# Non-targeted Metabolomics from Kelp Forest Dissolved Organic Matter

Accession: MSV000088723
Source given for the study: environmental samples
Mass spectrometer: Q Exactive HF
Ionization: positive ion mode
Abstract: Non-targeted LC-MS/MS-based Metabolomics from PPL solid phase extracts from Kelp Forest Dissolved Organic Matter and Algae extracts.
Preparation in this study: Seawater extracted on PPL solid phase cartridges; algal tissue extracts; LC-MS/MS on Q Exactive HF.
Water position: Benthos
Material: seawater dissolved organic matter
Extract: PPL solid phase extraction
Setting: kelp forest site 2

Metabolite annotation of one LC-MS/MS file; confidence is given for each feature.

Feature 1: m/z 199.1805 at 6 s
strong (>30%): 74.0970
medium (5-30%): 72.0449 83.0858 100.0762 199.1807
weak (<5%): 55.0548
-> Ion C11H23N2O+, likely [M+H]+ of C11H22N2O; structure open. Likely class: Organic carbonic acids and derivatives.
Fragment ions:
- 199.1807 C11H23N2O+ (precursor)
- 100.0762 C5H10NO+ (loss of C6H13N)
- 83.0858 C6H11+
- 74.0970 C4H12N+
- 72.0449 C3H6NO+
Structure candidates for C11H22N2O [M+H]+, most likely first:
- 3-cyclohexyl-1,1-diethylurea, CCN(CC)C(=O)NC1CCCCC1, p=0.20
- not listed, p=0.80

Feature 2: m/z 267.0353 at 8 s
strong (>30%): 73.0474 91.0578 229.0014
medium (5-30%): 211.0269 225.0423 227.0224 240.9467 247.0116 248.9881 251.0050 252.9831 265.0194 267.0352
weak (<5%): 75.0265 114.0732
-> Unassigned.

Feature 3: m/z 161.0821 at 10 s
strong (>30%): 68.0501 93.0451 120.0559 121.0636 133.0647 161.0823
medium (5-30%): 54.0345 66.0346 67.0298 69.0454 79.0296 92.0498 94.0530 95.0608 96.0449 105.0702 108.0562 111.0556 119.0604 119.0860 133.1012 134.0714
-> Composition C8H9N4+; not identified further.
Fragment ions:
- 161.0823 C8H9N4+ (precursor)
- 134.0714 C7H8N3+ (loss of HCN)
- 133.0647 C7H7N3+•
- 121.0636 C6H7N3+•
- 120.0559 C6H6N3+ (loss of C2H3N)
- 119.0604 C7H7N2+ (loss of CH2N2)
- 108.0562 C5H6N3+ (loss of C3H3N)
- 95.0608 C5H7N2+ (loss of C3H2N2)
- 93.0451 C5H5N2+ (loss of C3H4N2)
- 92.0498 C6H6N+ (loss of C2H3N3)
- 79.0296 C4H3N2+ (loss of C4H6N2)
- 69.0454 C3H5N2+ (loss of C5H4N2)
- 68.0501 C4H6N+ (loss of C4H3N3)
- 67.0298 C3H3N2+ (loss of C5H6N2)
- 66.0346 C4H4N+ (loss of C4H5N3)
- 54.0345 C3H4N+

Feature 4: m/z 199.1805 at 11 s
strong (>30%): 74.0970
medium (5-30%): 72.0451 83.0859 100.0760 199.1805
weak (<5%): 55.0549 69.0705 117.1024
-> Ion C11H23N2O+, likely [M+H]+ of C11H22N2O; structure open. Likely class: Organic carbonic acids and derivatives.
Fragment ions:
- 199.1805 C11H23N2O+ (precursor)
- 100.0760 C5H10NO+ (loss of C6H13N)
- 83.0859 C6H11+
- 74.0970 C4H12N+
- 72.0451 C3H6NO+
- 55.0549 C4H7+
Structure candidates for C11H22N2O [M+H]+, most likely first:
- 3-cyclohexyl-1,1-diethylurea, CCN(CC)C(=O)NC1CCCCC1, p=0.20
- not listed, p=0.80

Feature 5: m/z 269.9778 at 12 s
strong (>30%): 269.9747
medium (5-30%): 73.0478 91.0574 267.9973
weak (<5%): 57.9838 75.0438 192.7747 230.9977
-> Unknown.

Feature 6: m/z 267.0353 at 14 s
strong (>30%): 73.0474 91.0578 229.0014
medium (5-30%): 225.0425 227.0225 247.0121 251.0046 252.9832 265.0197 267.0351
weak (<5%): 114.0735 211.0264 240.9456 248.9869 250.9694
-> Unknown.

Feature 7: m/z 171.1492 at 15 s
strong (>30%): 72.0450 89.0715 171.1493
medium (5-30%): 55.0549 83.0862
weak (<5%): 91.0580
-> Ion C9H19N2O+, likely [M+H]+ of C9H18N2O; structure open.
Fragment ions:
- 171.1493 C9H19N2O+ (precursor)
- 89.0715 C3H9N2O+ (loss of C6H10)
- 83.0862 C6H11+ (loss of C3H8N2O)
- 72.0450 C3H6NO+ (loss of C6H13N)
- 55.0549 C4H7+
Structure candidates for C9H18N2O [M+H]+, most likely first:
- 3-Cyclohexyl-1,1-dimethylurea, CN(C)C(=O)NC1CCCCC1, p=0.14
- not listed, p=0.86

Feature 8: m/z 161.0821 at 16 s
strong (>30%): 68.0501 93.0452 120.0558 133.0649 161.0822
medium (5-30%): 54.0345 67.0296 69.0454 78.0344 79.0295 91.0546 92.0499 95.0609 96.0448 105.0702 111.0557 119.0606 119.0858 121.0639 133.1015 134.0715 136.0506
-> Composition C8H9N4+; not identified further.
Fragment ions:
- 161.0822 C8H9N4+ (precursor)
- 134.0715 C7H8N3+ (loss of HCN)
- 121.0639 C6H7N3+•
- 120.0558 C6H6N3+ (loss of C2H3N)
- 119.0606 C7H7N2+ (loss of CH2N2)
- 95.0609 C5H7N2+ (loss of C3H2N2)
- 93.0452 C5H5N2+ (loss of C3H4N2)
- 92.0499 C6H6N+ (loss of C2H3N3)
- 79.0295 C4H3N2+ (loss of C4H6N2)
- 78.0344 C5H4N+ (loss of C3H5N3)
- 69.0454 C3H5N2+ (loss of C5H4N2)
- 68.0501 C4H6N+ (loss of C4H3N3)
- 67.0296 C3H3N2+ (loss of C5H6N2)
- 54.0345 C3H4N+

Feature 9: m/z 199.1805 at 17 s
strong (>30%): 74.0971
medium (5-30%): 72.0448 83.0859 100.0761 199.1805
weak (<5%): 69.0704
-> Ion C11H23N2O+, likely [M+H]+ of C11H22N2O; structure open.
Fragment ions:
- 199.1805 C11H23N2O+ (precursor)
- 100.0761 C5H10NO+ (loss of C6H13N)
- 83.0859 C6H11+
- 74.0971 C4H12N+
- 72.0448 C3H6NO+
- 69.0704 C5H9+
Structure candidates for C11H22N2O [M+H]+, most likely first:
- 3-cyclohexyl-1,1-diethylurea, CCN(CC)C(=O)NC1CCCCC1, p=0.20
- not listed, p=0.80

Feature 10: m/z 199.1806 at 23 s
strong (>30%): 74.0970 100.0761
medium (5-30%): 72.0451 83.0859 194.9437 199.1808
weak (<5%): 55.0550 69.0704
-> Ion C11H23N2O+, likely [M+H]+ of C11H22N2O; structure open. Likely class: Organic carbonic acids and derivatives.
Fragment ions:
- 199.1808 C11H23N2O+ (precursor)
- 100.0761 C5H10NO+ (loss of C6H13N)
- 83.0859 C6H11+
- 74.0970 C4H12N+
- 72.0451 C3H6NO+
- 69.0704 C5H9+
Structure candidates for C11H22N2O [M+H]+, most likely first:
- 3-cyclohexyl-1,1-diethylurea, CCN(CC)C(=O)NC1CCCCC1, p=0.20
- not listed, p=0.80

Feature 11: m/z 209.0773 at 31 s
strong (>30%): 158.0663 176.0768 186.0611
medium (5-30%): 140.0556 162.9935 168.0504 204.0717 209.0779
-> No confident match or formula.

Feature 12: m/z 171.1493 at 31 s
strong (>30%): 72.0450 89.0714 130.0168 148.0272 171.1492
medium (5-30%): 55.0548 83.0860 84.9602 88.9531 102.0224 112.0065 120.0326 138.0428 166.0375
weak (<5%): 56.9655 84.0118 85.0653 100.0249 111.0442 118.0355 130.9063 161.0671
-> Ion C9H19N2O+, likely [M+H]+ of C9H18N2O; structure open.
Fragment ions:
- 171.1492 C9H19N2O+ (precursor)
- 89.0714 C3H9N2O+ (loss of C6H10)
- 85.0653 C5H9O+ (loss of C4H10N2)
- 83.0860 C6H11+ (loss of C3H8N2O)
- 72.0450 C3H6NO+ (loss of C6H13N)
- 55.0548 C4H7+

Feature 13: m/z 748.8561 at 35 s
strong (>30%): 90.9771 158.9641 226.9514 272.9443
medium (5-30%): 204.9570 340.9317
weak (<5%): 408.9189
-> Unknown.

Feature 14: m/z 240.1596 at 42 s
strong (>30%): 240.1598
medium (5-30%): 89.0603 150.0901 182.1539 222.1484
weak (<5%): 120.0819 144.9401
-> Ion C13H22NO3+, likely [M+H]+ of C13H21NO3; structure open.
Fragment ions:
- 240.1598 C13H22NO3+ (precursor)
- 182.1539 C11H20NO+ (loss of C2H2O2)
- 120.0819 C8H10N+
Structure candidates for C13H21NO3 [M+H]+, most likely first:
- isoetharine, CCC(NC(C)C)C(O)c1ccc(O)c(O)c1, p=0.07
- COc1c(C)cnc(CC(O)C(C)(C)O)c1C, p=0.03
- not listed, p=0.90

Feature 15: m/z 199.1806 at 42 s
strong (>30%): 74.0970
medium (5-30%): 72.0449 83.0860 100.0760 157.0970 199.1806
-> Ion C11H23N2O+, likely [M+H]+ of C11H22N2O; structure open. Likely class: Organic carbonic acids and derivatives.
Fragment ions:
- 199.1806 C11H23N2O+ (precursor)
- 100.0760 C5H10NO+ (loss of C6H13N)
- 83.0860 C6H11+
- 74.0970 C4H12N+
- 72.0449 C3H6NO+
Structure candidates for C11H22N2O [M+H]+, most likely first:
- 3-cyclohexyl-1,1-diethylurea, CCN(CC)C(=O)NC1CCCCC1, p=0.20
- not listed, p=0.80

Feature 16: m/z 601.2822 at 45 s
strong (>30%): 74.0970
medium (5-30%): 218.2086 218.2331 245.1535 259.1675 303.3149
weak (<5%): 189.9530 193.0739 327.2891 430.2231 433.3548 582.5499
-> Unknown.

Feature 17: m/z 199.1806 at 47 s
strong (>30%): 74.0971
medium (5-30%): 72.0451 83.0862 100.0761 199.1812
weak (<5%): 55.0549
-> Ion C11H23N2O+, likely [M+H]+ of C11H22N2O; structure open. Likely class: Organic carbonic acids and derivatives.
Fragment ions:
- 199.1812 C11H23N2O+ (precursor)
- 100.0761 C5H10NO+ (loss of C6H13N)
- 83.0862 C6H11+
- 74.0971 C4H12N+
- 72.0451 C3H6NO+
Structure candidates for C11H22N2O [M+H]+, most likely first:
- 3-cyclohexyl-1,1-diethylurea, CCN(CC)C(=O)NC1CCCCC1, p=0.20
- not listed, p=0.80

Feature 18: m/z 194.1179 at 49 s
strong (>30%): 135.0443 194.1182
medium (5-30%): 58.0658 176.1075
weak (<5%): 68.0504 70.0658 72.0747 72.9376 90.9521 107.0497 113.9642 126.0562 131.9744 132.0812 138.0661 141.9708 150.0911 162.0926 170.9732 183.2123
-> Composition C11H16NO2+; not identified further. Possibly formed in the source.
Fragment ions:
- 194.1182 C11H16NO2+ (precursor)
- 176.1075 C11H14NO+ (loss of H2O)
- 150.0911 C9H12NO+ (loss of C2H4O)
- 135.0443 C8H7O2+ (loss of C3H9N)
- 107.0497 C7H7O+ (loss of C4H9NO)
- 58.0658 C3H8N+

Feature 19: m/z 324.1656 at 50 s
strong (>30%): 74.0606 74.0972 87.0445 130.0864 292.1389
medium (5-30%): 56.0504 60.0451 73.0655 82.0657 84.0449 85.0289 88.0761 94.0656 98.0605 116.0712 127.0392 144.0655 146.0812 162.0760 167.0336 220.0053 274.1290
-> Ion C13H26NO8+, likely [M+H]+ of C13H25NO8; structure open. Likely class: Organooxygen compounds.
Fragment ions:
- 292.1389 C12H22NO7+ (loss of CH4O)
- 274.1290 C12H20NO6+ (loss of CH6O2)
- 167.0336 C8H7O4+
- 162.0760 C6H12NO4+
- 146.0812 C6H12NO3+
- 144.0655 C6H10NO3+
- 130.0864 C6H12NO2+
- 127.0392 C6H7O3+
- 116.0712 C5H10NO2+
- 98.0605 C5H8NO+
- 94.0656 C6H8N+
- 88.0761 C4H10NO+
- 87.0445 C4H7O2+
- 85.0289 C4H5O2+
- 84.0449 C4H6NO+
- 82.0657 C5H8N+
- 74.0972 C4H12N+
- 74.0606 C3H8NO+
- 73.0655 C4H9O+
- 60.0451 C2H6NO+
- 56.0504 C3H6N+

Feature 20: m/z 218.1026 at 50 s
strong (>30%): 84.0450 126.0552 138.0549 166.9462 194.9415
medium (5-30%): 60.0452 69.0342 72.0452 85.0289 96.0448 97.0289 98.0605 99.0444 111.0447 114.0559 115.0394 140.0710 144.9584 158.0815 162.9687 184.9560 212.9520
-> Composition C9H16NO5+; not identified further.
Fragment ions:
- 158.0815 C7H12NO3+ (loss of C2H4O2)
- 140.0710 C7H10NO2+ (loss of C2H6O3)
- 138.0549 C7H8NO2+ (loss of C2H8O3)
- 126.0552 C6H8NO2+ (loss of C3H8O3)
- 115.0394 C5H7O3+
- 114.0559 C5H8NO2+
- 111.0447 C6H7O2+
- 99.0444 C5H7O2+
- 98.0605 C5H8NO+
- 97.0289 C5H5O2+
- 96.0448 C5H6NO+
- 85.0289 C4H5O2+
- 84.0450 C4H6NO+
- 72.0452 C3H6NO+
- 69.0342 C4H5O+
- 60.0452 C2H6NO+

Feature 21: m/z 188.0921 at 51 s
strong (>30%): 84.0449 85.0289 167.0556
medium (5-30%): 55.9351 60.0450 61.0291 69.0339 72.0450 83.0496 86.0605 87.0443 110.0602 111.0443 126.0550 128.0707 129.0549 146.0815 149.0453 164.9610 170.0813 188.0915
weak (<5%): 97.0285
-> Composition C8H14NO4+; not identified further. Likely class: Organooxygen compounds.
Fragment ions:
- 188.0915 C8H14NO4+ (precursor)
- 170.0813 C8H12NO3+ (loss of H2O)
- 146.0815 C6H12NO3+ (loss of C2H2O)
- 129.0549 C6H9O3+ (loss of C2H5NO)
- 128.0707 C6H10NO2+ (loss of C2H4O2)
- 126.0550 C6H8NO2+ (loss of C2H6O2)
- 111.0443 C6H7O2+ (loss of C2H7NO2)
- 110.0602 C6H8NO+ (loss of C2H6O3)
- 87.0443 C4H7O2+
- 86.0605 C4H8NO+
- 85.0289 C4H5O2+
- 84.0449 C4H6NO+
- 83.0496 C5H7O+
- 72.0450 C3H6NO+
- 69.0339 C4H5O+
- 61.0291 C2H5O2+
- 60.0450 C2H6NO+

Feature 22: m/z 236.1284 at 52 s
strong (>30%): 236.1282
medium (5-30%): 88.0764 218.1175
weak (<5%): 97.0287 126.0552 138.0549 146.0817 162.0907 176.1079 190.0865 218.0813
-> Best ion formula, uncertain: C13H18NO3+.
Fragment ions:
- 236.1282 C13H18NO3+ (precursor)
- 218.1175 C13H16NO2+ (loss of H2O)
- 190.0865 C11H12NO2+ (loss of C2H6O)
- 176.1079 C11H14NO+ (loss of C2H4O2)
- 146.0817 C6H12NO3+ (loss of C7H6)
- 138.0549 C7H8NO2+ (loss of C6H10O)
- 126.0552 C6H8NO2+
- 97.0287 C5H5O2+
- 88.0764 C4H10NO+

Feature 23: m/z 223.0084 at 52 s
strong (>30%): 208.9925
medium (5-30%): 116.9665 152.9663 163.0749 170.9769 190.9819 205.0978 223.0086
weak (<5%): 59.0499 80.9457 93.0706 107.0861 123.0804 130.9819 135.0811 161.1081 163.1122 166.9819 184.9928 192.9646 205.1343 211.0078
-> Unassigned.

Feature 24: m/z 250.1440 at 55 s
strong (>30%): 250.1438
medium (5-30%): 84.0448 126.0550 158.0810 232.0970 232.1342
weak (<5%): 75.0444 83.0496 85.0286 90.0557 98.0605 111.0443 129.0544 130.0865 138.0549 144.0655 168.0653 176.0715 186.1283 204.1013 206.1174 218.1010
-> Composition C14H20NO3+; not identified further.
Fragment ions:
- 250.1438 C14H20NO3+ (precursor)
- 232.1342 C14H18NO2+ (loss of H2O)
- 206.1174 C12H16NO2+ (loss of C2H4O)
- 186.1283 C13H16N+ (loss of CH2O2 + H2O)
- 176.0715 C10H10NO2+ (loss of C4H10O)
- 168.0653 C8H10NO3+ (loss of C6H10)
- 158.0810 C7H12NO3+ (loss of C7H8)
- 144.0655 C6H10NO3+
- 138.0549 C7H8NO2+
- 130.0865 C6H12NO2+
- 129.0544 C6H9O3+
- 126.0550 C6H8NO2+
- 111.0443 C6H7O2+
- 98.0605 C5H8NO+
- 90.0557 C3H8NO2+
- 85.0286 C4H5O2+
- 84.0448 C4H6NO+
- 83.0496 C5H7O+
- 75.0444 C3H7O2+

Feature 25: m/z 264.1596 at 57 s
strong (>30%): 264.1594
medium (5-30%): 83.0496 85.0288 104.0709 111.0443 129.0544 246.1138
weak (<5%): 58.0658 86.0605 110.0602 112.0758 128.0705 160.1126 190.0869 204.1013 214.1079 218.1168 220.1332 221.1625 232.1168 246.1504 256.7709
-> Composition C15H22NO3+; not identified further.
Fragment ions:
- 264.1594 C15H22NO3+ (precursor)
- 246.1504 C15H20NO2+ (loss of H2O)
- 220.1332 C13H18NO2+ (loss of C2H4O)
- 190.0869 C11H12NO2+ (loss of C4H10O)
- 160.1126 C11H14N+
- 129.0544 C6H9O3+
- 128.0705 C6H10NO2+
- 112.0758 C6H10NO+
- 111.0443 C6H7O2+
- 110.0602 C6H8NO+
- 104.0709 C4H10NO2+
- 86.0605 C4H8NO+
- 85.0288 C4H5O2+
- 83.0496 C5H7O+
- 58.0658 C3H8N+
